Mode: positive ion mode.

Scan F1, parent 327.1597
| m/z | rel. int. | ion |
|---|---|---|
| 98.060 | 9 |  |
| 103.054 | 11 | C8H7+ |
| 128.062 | 9 |  |
| 131.049 | 13 | C9H7O+ (C11H16O3 lost) |
| 135.044 | 100 | C8H7O2+ (C12H16O2 lost) |
| 136.049 | 5 |  |
| 137.060 | 29 | C8H9O2+ (C12H14O2 lost) |
| 143.085 | 14 | C11H11+ (C9H12O4 lost) |
| 145.065 | 8 | C10H9O+ (C10H14O3 lost) |
| 151.075 | 9 | C9H11O2+ (C11H12O2 lost) |
| 163.075 | 8 | C10H11O2+ (C10H12O2 lost) |
| 171.081 | 14 | C12H11O+ (C8H12O3 lost) |
| 175.075 | 5 | C11H11O2+ (C9H12O2 lost) |
| 177.090 | 4 | C11H13O2+ (C9H10O2 lost) |
| 187.075 | 5 | C12H11O2+ (C8H12O2 lost) |
| 188.083 | 26 | C12H12O2+• |
| 203.106 | 8 | C13H15O2+ (C7H8O2 lost) |
| 208.170 | 5 |  |
| 283.097 | 5 | C17H15O4+ (C3H8 lost) |
Annotation?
The ion is C20H23O4+. Eluted at 6.9 min.

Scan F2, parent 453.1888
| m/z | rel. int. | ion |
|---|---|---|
| 118.041 | 4 |  |
| 133.065 | 12 | C9H9O+ |
| 150.067 | 7 |  |
| 161.059 | 4 | C10H9O2+ |
| 165.091 | 18 | C10H13O2+ |
| 178.099 | 4 |  |
| 193.086 | 100 | C11H13O3+ |
| 194.089 | 16 |  |
Which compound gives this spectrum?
Tentative: 2-(4-Allyl-2,6-dimethoxyphenoxy)-1-(3,4-dimethoxyphenyl)propyl acetate (C24H30O7, [M+Na]+), C=CCc1cc(OC)c(OC(C)C(OC(C)=O)c2ccc(OC)c(OC)c2)c(OC)c1, or a close isomer. Eluted at 7.0 min.

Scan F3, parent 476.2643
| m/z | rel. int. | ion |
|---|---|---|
| 133.064 | 12 | C9H9O+ |
| 161.058 | 5 |  |
| 165.091 | 15 | C10H13O2+ |
| 193.086 | 100 | C11H13O3+ |
| 194.088 | 14 |  |
| 308.294 | 4 |  |
Annotation?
Ion C26H38NO7+, likely [M+NH4]+ of C26H34O7; structure open. Eluted at 7.0 min.
Ranked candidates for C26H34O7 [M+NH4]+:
- 22% C=CCc1cc(OC)c(OC(C)C(OC(=O)CCC)c2ccc(OC)c(OC)c2)c(OC)c1 (in silico)
- 78% other

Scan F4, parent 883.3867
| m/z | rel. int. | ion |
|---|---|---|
| 193.086 | 100 | C11H13O3+ |
| 194.090 | 14 |  |
| 393.167 | 37 | C22H26NaO5+ |
| 394.170 | 8 |  |
| 453.189 | 39 | C24H30NaO7+ |
| 454.192 | 10 |  |
Best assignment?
The ion is C48H60NaO14+. Eluted at 7.0 min.
Ranked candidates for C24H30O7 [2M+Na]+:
- 30% C=CCc1cc(OC)c(OC(C)C(OC(C)=O)c2ccc(OC)c(OC)c2)c(OC)c1
- 16% C=CCc1ccc(OC)c(OC(C)C(OC(C)=O)c2ccc(OC)c(OC)c2)c1OC
- 6% Piperkadsin b, C=CCC1(C(C)C(OC(C)=O)c2ccc(OC)c(OC)c2)C=C(OC)C(OC)=CC1=O
- 48% other

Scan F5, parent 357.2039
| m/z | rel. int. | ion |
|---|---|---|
| 93.071 | 10 | C7H9+ |
| 95.085 | 11 | C7H11+ |
| 105.070 | 21 | C8H9+ |
| 107.086 | 19 | C8H11+ |
| 119.085 | 75 | C9H11+ |
| 121.101 | 41 | C9H13+ |
| 125.096 | 14 | C8H13O+ |
| 133.101 | 70 | C10H13+ |
| 137.097 | 13 | C9H13O+ |
| 147.117 | 37 | C11H15+ |
| 149.132 | 13 | C11H17+ |
| 157.101 | 20 | C12H13+ |
| 159.115 | 13 |  |
| 161.096 | 20 | C11H13O+ (C9H17NaO3 lost) |
| 175.112 | 30 | C12H15O+ (C8H15NaO3 lost) |
| 175.148 | 50 | C13H19+ (C7H11NaO4 lost) |
| 177.127 | 20 | C12H17O+ (C8H13NaO3 lost) |
| 189.164 | 42 | C14H21+ (C6H9NaO4 lost) |
| 217.159 | 34 | C15H21O+ (C5H9NaO3 lost) |
| 257.151 | 100 | C15H22NaO2+ (C5H8O2 lost) |
| 258.154 | 11 |  |
| 275.161 | 12 | C15H24NaO3+ (C5H6O lost) |
Best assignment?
Ion C20H30NaO4+, likely [M+Na]+ of C20H30O4; structure open. Eluted at 7.0 min.
Ranked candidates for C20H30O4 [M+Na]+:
- 18% Crispanone, CC=C(C)C(=O)OC1C=C(C)CCC2(O)C(C(C)C)CC(=O)C12C
- 9% Lapidine, CC=C(C)C(=O)OC1CC(C)=CC(=O)C2(C)CCC(O)(C(C)C)C12
- 73% other

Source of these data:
Source given for the study: food metagenome
Acquired on: maXis
Material: food
Extract: ethanol-water
Method: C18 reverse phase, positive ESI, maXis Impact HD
Study: GFOP - Food - Plate1-26;28
Keywords: Food, Global FoodOmics, GFOP, Beverage
